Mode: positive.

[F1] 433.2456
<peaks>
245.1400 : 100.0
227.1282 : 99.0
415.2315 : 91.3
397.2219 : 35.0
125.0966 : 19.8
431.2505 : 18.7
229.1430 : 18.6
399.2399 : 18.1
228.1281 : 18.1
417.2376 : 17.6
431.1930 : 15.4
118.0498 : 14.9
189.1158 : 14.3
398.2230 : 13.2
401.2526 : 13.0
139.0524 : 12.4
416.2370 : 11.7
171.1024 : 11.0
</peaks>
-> Tentative composition C21H37O9+. tR 4.6 min.
Peak assignments: 125.0966 C8H13O+; 171.1024 C9H15O3+; 227.1282 C12H19O4+; 229.1430 C12H21O4+; 245.1400 C12H21O5+; 397.2219 C21H33O7+; 415.2315 C21H35O8+

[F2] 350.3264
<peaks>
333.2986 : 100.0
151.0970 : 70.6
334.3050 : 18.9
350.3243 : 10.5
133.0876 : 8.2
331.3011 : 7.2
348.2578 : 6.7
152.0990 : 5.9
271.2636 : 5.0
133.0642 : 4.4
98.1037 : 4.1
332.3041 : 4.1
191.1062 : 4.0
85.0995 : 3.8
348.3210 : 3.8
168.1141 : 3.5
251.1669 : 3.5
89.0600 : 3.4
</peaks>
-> C19H44NO4+; most likely C19H40O4 as [M+NH4]+. No structure assigned. Class: Organooxygen compounds. Estimated probability 0.94. tR 7.3 min.
Peak assignments: 151.0970 C6H15O4+; 271.2636 C17H35O2+; 333.2986 C19H41O4+; 350.3243 C19H44NO4+ precursor
Possible structures for C19H40O4 [M+NH4]+ (probability): 2-[2-(2-tridecoxyethoxy)ethoxy]ethanol, CCCCCCCCCCCCCOCCOCCOCCO (50%); 2-[2-[2-(11-methyldodecoxy)ethoxy]ethoxy]ethanol, CC(C)CCCCCCCCCCOCCOCCOCCO (8%); something else (42%)

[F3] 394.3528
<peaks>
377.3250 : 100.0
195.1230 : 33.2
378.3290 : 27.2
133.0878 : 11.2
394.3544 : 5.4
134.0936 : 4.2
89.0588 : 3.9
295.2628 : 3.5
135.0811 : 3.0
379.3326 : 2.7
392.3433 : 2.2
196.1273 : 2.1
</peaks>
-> C21H48NO5+; most likely C21H44O5 as [M+NH4]+. No structure assigned. Class: Organooxygen compounds. Estimated probability 0.98. tR 6.9 min.
Peak assignments: 195.1230 C8H19O5+; 377.3250 C21H45O5+; 394.3544 C21H48NO5+ precursor
Possible structures for C21H44O5 [M+NH4]+ (probability): 2-[2-[2-(2-tridecoxyethoxy)ethoxy]ethoxy]ethanol, CCCCCCCCCCCCCOCCOCCOCCOCCO (24%); 2-[2-[2-[2-(11-methyldodecoxy)ethoxy]ethoxy]ethoxy]ethanol, CC(C)CCCCCCCCCCOCCOCCOCCOCCO (10%); CCCCCCCCCC(C)CCOCCOCCOCCOCCO (in silico) (3%); something else (63%)

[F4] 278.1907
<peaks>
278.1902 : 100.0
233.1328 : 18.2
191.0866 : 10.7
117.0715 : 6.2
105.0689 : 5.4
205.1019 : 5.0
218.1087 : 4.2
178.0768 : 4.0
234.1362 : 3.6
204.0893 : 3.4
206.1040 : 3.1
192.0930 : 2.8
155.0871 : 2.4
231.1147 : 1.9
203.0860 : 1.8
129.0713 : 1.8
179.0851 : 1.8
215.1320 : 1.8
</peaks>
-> Ion formula C20H24N+; adduct and structure open. Class: Dibenzocycloheptenes. Estimated probability 1.00. tR 4.2 min.
Peak assignments: 105.0689 C8H9+; 178.0768 C14H10+•; 179.0851 C14H11+; 191.0866 C15H11+; 205.1019 C16H13+; 218.1087 C17H14+•; 233.1328 C18H17+; 278.1902 C20H24N+ precursor

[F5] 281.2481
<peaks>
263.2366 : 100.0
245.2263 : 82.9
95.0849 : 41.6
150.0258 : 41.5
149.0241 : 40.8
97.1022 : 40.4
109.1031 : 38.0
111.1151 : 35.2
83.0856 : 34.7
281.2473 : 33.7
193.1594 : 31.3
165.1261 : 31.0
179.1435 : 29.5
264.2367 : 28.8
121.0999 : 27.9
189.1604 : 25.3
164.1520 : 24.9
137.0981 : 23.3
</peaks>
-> Ion formula C18H33O2+; adduct and structure open. Estimated probability 1.00. tR 6.5 min.
Peak assignments: 83.0856 C6H11+; 95.0849 C7H11+; 97.1022 C7H13+; 121.0999 C9H13+; 165.1261 C11H17O+; 179.1435 C12H19O+; 193.1594 C13H21O+; 245.2263 C18H29+; 263.2366 C18H31O+; 281.2473 C18H33O2+ precursor

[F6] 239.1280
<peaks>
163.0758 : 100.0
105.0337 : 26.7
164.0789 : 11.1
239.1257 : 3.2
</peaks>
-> C13H19O4+; most likely C13H18O4 as [M+H]+. No structure assigned. Class: Benzene and substituted derivatives. Estimated probability 1.00. tR 4.2 min.
Peak assignments: 105.0337 C7H5O+; 163.0758 C10H11O2+; 239.1257 C13H19O4+ precursor
Possible structures for C13H18O4 [M+H]+ (probability): 1-(2-hydroxypropoxy)propan-2-yl benzoate, CC(O)COCC(C)OC(=O)c1ccccc1 (30%); 3-(3-hydroxypropoxy)propyl benzoate, O=C(OCCCOCCCO)c1ccccc1 (12%); 2-(2-hydroxypropoxy)propyl benzoate, CC(O)COC(C)COC(=O)c1ccccc1 (6%); 1-(1-hydroxypropan-2-yloxy)propan-2-yl benzoate, CC(CO)OCC(C)OC(=O)c1ccccc1 (6%); 2-(1-hydroxypropan-2-yloxy)propyl benzoate, CC(CO)OC(C)COC(=O)c1ccccc1 (3%); something else (43%)

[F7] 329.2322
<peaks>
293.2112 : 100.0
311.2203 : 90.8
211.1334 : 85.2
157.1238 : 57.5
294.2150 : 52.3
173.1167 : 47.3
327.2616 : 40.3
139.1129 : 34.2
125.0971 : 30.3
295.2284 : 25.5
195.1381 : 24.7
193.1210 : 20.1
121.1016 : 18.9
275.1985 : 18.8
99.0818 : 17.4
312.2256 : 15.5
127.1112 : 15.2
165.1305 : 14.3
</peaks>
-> C18H33O5+; most likely C18H32O5 as [M+H]+. No structure assigned. Estimated probability 0.82. tR 4.6 min.
Peak assignments: 121.1016 C9H13+; 125.0971 C8H13O+; 127.1112 C8H15O+; 173.1167 C9H17O3+; 195.1381 C12H19O2+; 211.1334 C12H19O3+; 275.1985 C18H27O2+; 293.2112 C18H29O3+; 311.2203 C18H31O4+

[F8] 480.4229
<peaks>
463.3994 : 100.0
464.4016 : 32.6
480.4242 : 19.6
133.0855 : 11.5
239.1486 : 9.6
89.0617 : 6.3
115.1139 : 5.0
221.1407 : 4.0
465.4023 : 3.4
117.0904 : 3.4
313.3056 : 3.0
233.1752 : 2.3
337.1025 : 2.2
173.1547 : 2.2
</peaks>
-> C26H58NO6+; most likely C26H54O6 as [M+NH4]+. No structure assigned. Class: Organooxygen compounds. Estimated probability 0.95. tR 8.2 min.
Peak assignments: 239.1486 C10H23O6+; 463.3994 C26H55O6+; 480.4242 C26H58NO6+ precursor
Possible structures for C26H54O6 [M+NH4]+ (probability): 2-[2-[2-[2-(2-hexadecoxyethoxy)ethoxy]ethoxy]ethoxy]ethanol, CCCCCCCCCCCCCCCCOCCOCCOCCOCCOCCO (46%); something else (54%)

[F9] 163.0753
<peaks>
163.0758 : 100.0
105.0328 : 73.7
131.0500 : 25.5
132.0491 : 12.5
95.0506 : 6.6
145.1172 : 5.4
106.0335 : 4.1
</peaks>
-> Ion formula C10H11O2+; adduct and structure open. Estimated probability 1.00. tR 4.3 min.
Peak assignments: 105.0328 C7H5O+; 131.0500 C9H7O+; 163.0758 C10H11O2+ precursor
Possible structures for C10H10O2 [M+H]+ (probability): Allyl benzoate, C=CCOC(=O)c1ccccc1 (29%); Benzoylacetone, CC(=O)CC(=O)c1ccccc1 (5%); something else (66%)

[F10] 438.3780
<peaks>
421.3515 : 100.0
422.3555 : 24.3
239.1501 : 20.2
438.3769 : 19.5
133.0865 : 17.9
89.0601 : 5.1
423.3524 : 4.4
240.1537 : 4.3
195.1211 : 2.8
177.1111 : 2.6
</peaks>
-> C23H52NO6+; most likely C23H48O6 as [M+NH4]+. No structure assigned. Estimated probability 0.97. tR 6.9 min.
Peak assignments: 239.1501 C10H23O6+; 421.3515 C23H49O6+; 438.3769 C23H52NO6+ precursor
Possible structures for C23H48O6 [M+NH4]+ (probability): 2-[2-[2-[2-(2-tridecoxyethoxy)ethoxy]ethoxy]ethoxy]ethanol, CCCCCCCCCCCCCOCCOCCOCCOCCOCCO (37%); CCCCCCCCCCC(C)COCCOCCOCCOCCOCCO (in silico) (3%); something else (60%)

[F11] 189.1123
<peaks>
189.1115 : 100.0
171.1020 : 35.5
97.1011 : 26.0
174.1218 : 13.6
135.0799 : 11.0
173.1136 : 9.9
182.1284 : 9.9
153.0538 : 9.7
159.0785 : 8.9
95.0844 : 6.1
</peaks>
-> C9H17O4+; most likely C9H16O4 as [M+H]+. No structure assigned. Estimated probability 0.96. tR 4.4 min.
Peak assignments: 95.0844 C7H11+; 97.1011 C7H13+; 135.0799 C9H11O+; 171.1020 C9H15O3+; 189.1115 C9H17O4+ precursor
Possible structures for C9H16O4 [M+H]+ (probability): Azelaic acid, O=C(O)CCCCCCCC(=O)O (38%); something else (62%)

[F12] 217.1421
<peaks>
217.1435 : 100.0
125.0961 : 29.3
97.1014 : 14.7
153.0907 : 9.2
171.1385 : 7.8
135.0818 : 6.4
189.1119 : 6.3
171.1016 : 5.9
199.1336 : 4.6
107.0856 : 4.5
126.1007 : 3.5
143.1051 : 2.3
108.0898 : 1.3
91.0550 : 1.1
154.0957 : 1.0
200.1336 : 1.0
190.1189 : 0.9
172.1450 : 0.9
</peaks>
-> Ion formula C11H21O4+; adduct and structure open. Estimated probability 1.00. tR 4.4 min.
Peak assignments: 97.1014 C7H13+; 107.0856 C8H11+; 125.0961 C8H13O+; 153.0907 C9H13O2+; 171.1016 C9H15O3+; 171.1385 C10H19O2+; 189.1119 C9H17O4+; 199.1336 C11H19O3+; 217.1435 C11H21O4+ precursor

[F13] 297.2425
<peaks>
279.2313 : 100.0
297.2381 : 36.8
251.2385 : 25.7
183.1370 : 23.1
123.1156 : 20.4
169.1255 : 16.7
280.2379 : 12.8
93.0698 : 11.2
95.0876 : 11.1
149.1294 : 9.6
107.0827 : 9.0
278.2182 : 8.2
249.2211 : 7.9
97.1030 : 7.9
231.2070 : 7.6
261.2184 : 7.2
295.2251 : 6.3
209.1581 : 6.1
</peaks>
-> Ion formula C18H33O3+; adduct and structure open. Estimated probability 1.00. tR 6.6 min.
Peak assignments: 93.0698 C7H9+; 123.1156 C9H15+; 183.1370 C11H19O2+; 249.2211 C17H29O+; 251.2385 C17H31O+; 279.2313 C18H31O2+

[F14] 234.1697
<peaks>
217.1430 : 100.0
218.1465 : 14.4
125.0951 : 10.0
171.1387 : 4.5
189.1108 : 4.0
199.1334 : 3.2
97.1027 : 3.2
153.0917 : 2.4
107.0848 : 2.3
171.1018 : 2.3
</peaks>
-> Ion formula C11H24NO4+; adduct and structure open. Estimated probability 1.00. tR 4.4 min.
Peak assignments: 125.0951 C8H13O+; 171.1387 C10H19O2+; 217.1430 C11H21O4+

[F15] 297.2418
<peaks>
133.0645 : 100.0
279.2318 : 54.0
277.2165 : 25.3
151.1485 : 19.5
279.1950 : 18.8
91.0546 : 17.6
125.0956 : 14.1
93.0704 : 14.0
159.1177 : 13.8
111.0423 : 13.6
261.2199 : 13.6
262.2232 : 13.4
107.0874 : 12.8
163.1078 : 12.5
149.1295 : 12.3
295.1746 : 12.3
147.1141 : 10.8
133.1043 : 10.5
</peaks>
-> Ion formula C18H33O3+; adduct and structure open. Estimated probability 0.98. tR 5.1 min.
Peak assignments: 91.0546 C7H7+; 93.0704 C7H9+; 125.0956 C8H13O+; 133.0645 C9H9O+; 151.1485 C11H19+; 159.1177 C12H15+; 261.2199 C18H29O+; 279.2318 C18H31O2+

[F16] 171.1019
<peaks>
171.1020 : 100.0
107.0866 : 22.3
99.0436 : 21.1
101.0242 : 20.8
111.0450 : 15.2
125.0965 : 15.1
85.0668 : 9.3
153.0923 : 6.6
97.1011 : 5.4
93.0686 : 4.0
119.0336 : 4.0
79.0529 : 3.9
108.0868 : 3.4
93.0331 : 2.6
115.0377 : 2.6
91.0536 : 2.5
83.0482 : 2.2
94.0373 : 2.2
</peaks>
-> Ion formula C9H15O3+; adduct and structure open. Estimated probability 1.00. tR 4.2 min.
Peak assignments: 79.0529 C6H7+; 83.0482 C5H7O+; 91.0536 C7H7+; 93.0331 C6H5O+; 93.0686 C7H9+; 97.1011 C7H13+; 99.0436 C5H7O2+; 101.0242 C4H5O3+; 107.0866 C8H11+; 111.0450 C6H7O2+; 115.0377 C5H7O3+; 125.0965 C8H13O+; 171.1020 C9H15O3+ precursor

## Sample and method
Source given for the study: Homo sapiens
MS platform: maXis
Preparation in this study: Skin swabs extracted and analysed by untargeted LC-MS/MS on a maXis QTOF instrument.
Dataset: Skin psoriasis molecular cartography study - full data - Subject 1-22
